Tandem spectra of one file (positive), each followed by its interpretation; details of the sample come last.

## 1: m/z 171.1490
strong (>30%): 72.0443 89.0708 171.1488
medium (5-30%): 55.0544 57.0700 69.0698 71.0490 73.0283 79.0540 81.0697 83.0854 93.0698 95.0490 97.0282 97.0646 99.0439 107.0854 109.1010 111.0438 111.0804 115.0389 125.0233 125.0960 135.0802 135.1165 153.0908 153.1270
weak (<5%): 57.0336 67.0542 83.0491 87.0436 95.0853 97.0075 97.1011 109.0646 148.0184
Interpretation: Likely formula C9H18N2O ([M+H]+, ion C9H19N2O+). Retention time: 218 s.
Candidates for C9H18N2O [M+H]+, with the chance of each: 3-Cyclohexyl-1,1-dimethylurea, CN(C)C(=O)NC1CCCCC1 0.48; N,N,4,4,6-pentamethyl-5,6-dihydro-1,3-oxazin-2-amine, CC1CC(C)(C)N=C(N(C)C)O1 0.04; other 0.48
Peak assignments: m/z 55.0544 C4H7+; m/z 57.0336 C3H5O+; m/z 57.0700 C4H9+; m/z 67.0542 C5H7+; m/z 69.0698 C5H9+; m/z 71.0490 C4H7O+; m/z 72.0443 C3H6NO+ (loss of C6H13N); m/z 79.0540 C6H7+ (loss of C3H12N2O); m/z 81.0697 C6H9+ (loss of C3H10N2O); m/z 83.0491 C5H7O+ (loss of C4H12N2); m/z 83.0854 C6H11+ (loss of C3H8N2O); m/z 89.0708 C3H9N2O+ (loss of C6H10); m/z 93.0698 C7H9+ (loss of C2H10N2O); m/z 95.0853 C7H11+ (loss of C2H8N2O); m/z 97.0646 C6H9O+ (loss of C3H10N2); m/z 97.1011 C7H13+ (loss of C2H6N2O); m/z 107.0854 C8H11+ (loss of CH8N2O); m/z 109.1010 C8H13+ (loss of CH6N2O); m/z 111.0804 C7H11O+ (loss of C2H8N2); m/z 125.0960 C8H13O+ (loss of CH6N2); m/z 171.1488 precursor

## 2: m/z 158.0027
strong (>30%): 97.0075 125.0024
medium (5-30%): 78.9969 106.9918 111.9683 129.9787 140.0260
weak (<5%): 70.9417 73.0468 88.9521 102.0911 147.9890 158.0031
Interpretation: Unassigned. Retention time: 218 s.

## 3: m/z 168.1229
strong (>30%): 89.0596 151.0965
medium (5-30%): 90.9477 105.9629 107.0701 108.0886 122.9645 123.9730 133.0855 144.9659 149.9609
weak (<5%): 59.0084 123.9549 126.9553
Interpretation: Composition C6H18NO4+; not identified further. This ion alone may not settle the call. Retention time: 221 s.
Peak assignments: m/z 89.0596 C4H9O2+ (loss of C2H9NO2); m/z 107.0701 C4H11O3+ (loss of C2H7NO); m/z 133.0855 C6H13O3+ (loss of H2O + NH3); m/z 151.0965 C6H15O4+ (loss of NH3)

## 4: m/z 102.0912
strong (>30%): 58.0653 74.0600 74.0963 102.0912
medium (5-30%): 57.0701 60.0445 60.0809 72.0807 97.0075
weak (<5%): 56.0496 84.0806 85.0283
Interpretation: Composition C5H12NO+; not identified further. Retention time: 223 s.
Peak assignments: m/z 57.0701 C4H9+ (loss of CH3NO); m/z 58.0653 C3H8N+ (loss of C2H4O); m/z 60.0445 C2H6NO+ (loss of C3H6); m/z 60.0809 C3H10N+ (loss of C2H2O); m/z 72.0807 C4H10N+ (loss of CH2O); m/z 74.0600 C3H8NO+ (loss of C2H4); m/z 74.0963 C4H12N+ (loss of CO); m/z 102.0912 precursor

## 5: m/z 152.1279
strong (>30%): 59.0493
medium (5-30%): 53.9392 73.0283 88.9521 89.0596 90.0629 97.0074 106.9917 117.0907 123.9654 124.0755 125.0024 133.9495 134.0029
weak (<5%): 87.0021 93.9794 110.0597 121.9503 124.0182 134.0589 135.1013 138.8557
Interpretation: Likely formula C6H14O3 ([M+NH4]+, ion C6H18NO3+). Class: Organooxygen compounds. Retention time: 223 s.
Candidates for C6H14O3 [M+NH4]+, with the chance of each: 1,1'-oxydi-2-propanol, CC(O)COCC(C)O 0.07; Diglyme, COCCOCCOC 0.04; other 0.89
Peak assignments: m/z 59.0493 C3H7O+ (loss of C3H11NO2); m/z 73.0283 C3H5O2+ (loss of C3H13NO); m/z 89.0596 C4H9O2+ (loss of C2H9NO); m/z 117.0907 C6H13O2+ (loss of H2O + NH3); m/z 135.1013 C6H15O3+ (loss of NH3)

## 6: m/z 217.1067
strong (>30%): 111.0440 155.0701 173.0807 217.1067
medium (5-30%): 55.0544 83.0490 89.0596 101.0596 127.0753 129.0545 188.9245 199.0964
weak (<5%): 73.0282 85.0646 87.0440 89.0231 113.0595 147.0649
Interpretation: Composition C10H17O5+; not identified further. Retention time: 224 s.
Peak assignments: m/z 55.0544 C4H7+; m/z 83.0490 C5H7O+; m/z 85.0646 C5H9O+; m/z 89.0596 C4H9O2+; m/z 101.0596 C5H9O2+; m/z 111.0440 C6H7O2+; m/z 127.0753 C7H11O2+ (loss of C3H6O3); m/z 129.0545 C6H9O3+ (loss of C4H8O2); m/z 155.0701 C8H11O3+ (loss of C2H6O2); m/z 173.0807 C8H13O4+ (loss of C2H4O); m/z 199.0964 C10H15O4+ (loss of H2O); m/z 217.1067 precursor

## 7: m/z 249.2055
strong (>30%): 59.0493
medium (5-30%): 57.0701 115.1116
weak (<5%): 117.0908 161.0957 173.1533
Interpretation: Likely formula C13H28O4 ([M+H]+, ion C13H29O4+). Retention time: 226 s.
Candidates for C13H28O4 [M+H]+, with the chance of each: Tri(propylene glycol) butyl ether, CCCCOCC(C)OCC(C)OCC(C)O 0.11; 2-[2-(2-butoxypropoxy)propoxy]propan-1-ol, CCCCOC(C)COC(C)COC(C)CO 0.04; 3-[3-(3-butoxypropoxy)propoxy]propan-1-ol, CCCCOCCCOCCCOCCCO 0.03; other 0.82
Peak assignments: m/z 57.0701 C4H9+; m/z 59.0493 C3H7O+; m/z 115.1116 C7H15O+; m/z 117.0908 C6H13O2+

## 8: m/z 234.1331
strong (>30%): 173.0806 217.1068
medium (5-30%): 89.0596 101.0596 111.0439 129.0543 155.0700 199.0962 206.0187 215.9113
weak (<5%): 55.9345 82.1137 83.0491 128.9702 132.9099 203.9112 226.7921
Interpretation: Composition C10H20NO5+; not identified further. Retention time: 227 s.
Peak assignments: m/z 89.0596 C4H9O2+; m/z 101.0596 C5H9O2+; m/z 111.0439 C6H7O2+; m/z 129.0543 C6H9O3+; m/z 155.0700 C8H11O3+ (loss of C2H9NO2); m/z 173.0806 C8H13O4+ (loss of C2H7NO); m/z 199.0962 C10H15O4+ (loss of H2O + NH3); m/z 217.1068 C10H17O5+ (loss of NH3)

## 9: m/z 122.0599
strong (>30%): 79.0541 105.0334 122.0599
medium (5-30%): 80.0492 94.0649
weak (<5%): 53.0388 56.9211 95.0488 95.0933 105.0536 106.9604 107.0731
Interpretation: Composition C7H8NO+; not identified further. Retention time: 229 s.
Peak assignments: m/z 53.0388 C4H5+ (loss of C3H3NO); m/z 79.0541 C6H7+ (loss of HNCO); m/z 80.0492 C5H6N+ (loss of C2H2O); m/z 94.0649 C6H8N+ (loss of CO); m/z 95.0488 C6H7O+ (loss of HCN); m/z 105.0334 C7H5O+ (loss of NH3); m/z 122.0599 precursor

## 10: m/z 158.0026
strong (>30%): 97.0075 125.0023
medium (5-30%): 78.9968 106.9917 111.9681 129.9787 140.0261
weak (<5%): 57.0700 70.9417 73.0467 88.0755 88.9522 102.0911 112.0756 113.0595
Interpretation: Not annotated. Retention time: 230 s.

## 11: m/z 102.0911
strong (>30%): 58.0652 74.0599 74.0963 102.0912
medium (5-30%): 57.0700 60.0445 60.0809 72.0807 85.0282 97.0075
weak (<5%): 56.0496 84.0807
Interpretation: Composition C5H12NO+; not identified further. Retention time: 233 s.
Peak assignments: m/z 57.0700 C4H9+ (loss of CH3NO); m/z 58.0652 C3H8N+ (loss of C2H4O); m/z 60.0445 C2H6NO+ (loss of C3H6); m/z 60.0809 C3H10N+ (loss of C2H2O); m/z 72.0807 C4H10N+ (loss of CH2O); m/z 74.0599 C3H8NO+ (loss of C2H4); m/z 74.0963 C4H12N+ (loss of CO); m/z 102.0912 precursor

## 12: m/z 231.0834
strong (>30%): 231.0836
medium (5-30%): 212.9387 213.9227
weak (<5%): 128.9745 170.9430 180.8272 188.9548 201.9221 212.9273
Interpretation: Unknown. Retention time: 234 s.

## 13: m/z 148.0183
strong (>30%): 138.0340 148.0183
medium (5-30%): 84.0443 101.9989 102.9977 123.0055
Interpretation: Not annotated. Retention time: 239 s.

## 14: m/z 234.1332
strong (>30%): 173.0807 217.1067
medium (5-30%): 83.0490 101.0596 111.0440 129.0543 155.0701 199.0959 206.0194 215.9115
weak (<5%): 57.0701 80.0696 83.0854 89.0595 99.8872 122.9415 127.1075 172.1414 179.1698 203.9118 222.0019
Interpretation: Composition C10H20NO5+; not identified further. Retention time: 239 s.
Peak assignments: m/z 83.0490 C5H7O+; m/z 101.0596 C5H9O2+; m/z 111.0440 C6H7O2+; m/z 129.0543 C6H9O3+; m/z 155.0701 C8H11O3+ (loss of C2H9NO2); m/z 173.0807 C8H13O4+ (loss of C2H7NO); m/z 199.0959 C10H15O4+ (loss of H2O + NH3); m/z 217.1067 C10H17O5+ (loss of NH3)

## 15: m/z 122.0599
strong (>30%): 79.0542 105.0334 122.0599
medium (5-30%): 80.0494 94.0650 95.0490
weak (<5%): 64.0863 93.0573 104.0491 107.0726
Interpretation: Composition C7H8NO+; not identified further. Retention time: 240 s.
Peak assignments: m/z 79.0542 C6H7+ (loss of HNCO); m/z 80.0494 C5H6N+ (loss of C2H2O); m/z 94.0650 C6H8N+ (loss of CO); m/z 95.0490 C6H7O+ (loss of HCN); m/z 104.0491 C7H6N+ (loss of H2O); m/z 105.0334 C7H5O+ (loss of NH3); m/z 122.0599 precursor

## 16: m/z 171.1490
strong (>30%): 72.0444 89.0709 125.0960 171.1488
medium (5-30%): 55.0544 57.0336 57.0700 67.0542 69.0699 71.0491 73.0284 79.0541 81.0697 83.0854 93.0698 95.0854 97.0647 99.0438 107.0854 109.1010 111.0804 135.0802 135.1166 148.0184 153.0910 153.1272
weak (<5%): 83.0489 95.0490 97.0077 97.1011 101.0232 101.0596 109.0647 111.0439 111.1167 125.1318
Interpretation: Likely formula C9H18N2O ([M+H]+, ion C9H19N2O+). Retention time: 241 s.
Candidates for C9H18N2O [M+H]+, with the chance of each: 3-Cyclohexyl-1,1-dimethylurea, CN(C)C(=O)NC1CCCCC1 0.11; other 0.89
Peak assignments: m/z 55.0544 C4H7+; m/z 57.0336 C3H5O+; m/z 57.0700 C4H9+; m/z 67.0542 C5H7+; m/z 69.0699 C5H9+; m/z 71.0491 C4H7O+; m/z 72.0444 C3H6NO+ (loss of C6H13N); m/z 79.0541 C6H7+ (loss of C3H12N2O); m/z 81.0697 C6H9+ (loss of C3H10N2O); m/z 83.0489 C5H7O+ (loss of C4H12N2); m/z 83.0854 C6H11+ (loss of C3H8N2O); m/z 89.0709 C3H9N2O+ (loss of C6H10); m/z 93.0698 C7H9+ (loss of C2H10N2O); m/z 95.0854 C7H11+ (loss of C2H8N2O); m/z 97.0647 C6H9O+ (loss of C3H10N2); m/z 97.1011 C7H13+ (loss of C2H6N2O); m/z 107.0854 C8H11+ (loss of CH8N2O); m/z 109.1010 C8H13+ (loss of CH6N2O); m/z 111.0804 C7H11O+ (loss of C2H8N2); m/z 111.1167 C8H15+ (loss of CH4N2O); m/z 125.0960 C8H13O+ (loss of CH6N2); m/z 171.1488 precursor

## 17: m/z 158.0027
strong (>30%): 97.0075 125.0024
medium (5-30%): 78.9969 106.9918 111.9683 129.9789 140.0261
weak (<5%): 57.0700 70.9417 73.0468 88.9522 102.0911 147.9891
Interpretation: Unknown. Retention time: 241 s.

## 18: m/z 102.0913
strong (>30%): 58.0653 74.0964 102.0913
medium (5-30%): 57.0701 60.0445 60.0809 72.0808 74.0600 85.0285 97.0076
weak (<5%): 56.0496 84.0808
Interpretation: Composition C5H12NO+; not identified further. Retention time: 245 s.
Peak assignments: m/z 57.0701 C4H9+ (loss of CH3NO); m/z 58.0653 C3H8N+ (loss of C2H4O); m/z 60.0445 C2H6NO+ (loss of C3H6); m/z 60.0809 C3H10N+ (loss of C2H2O); m/z 72.0808 C4H10N+ (loss of CH2O); m/z 74.0600 C3H8NO+ (loss of C2H4); m/z 74.0964 C4H12N+ (loss of CO); m/z 102.0913 precursor

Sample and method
Source: Komagataella phaffii
Acquired on: Q Exactive HF
Study design: Untargeted LC-MS/MS metabolomics of the yeast Komagataella phaffii measured in positive ion mode on a reverse phase column. The runs are three replicate injections with no treatment groups.
This injection: method: reverse phase, positive mode, DDA, Q Exactive HF
Project: Komagataella phaffii metabolites RP ACN
Keywords: yeast, RP, metabolites
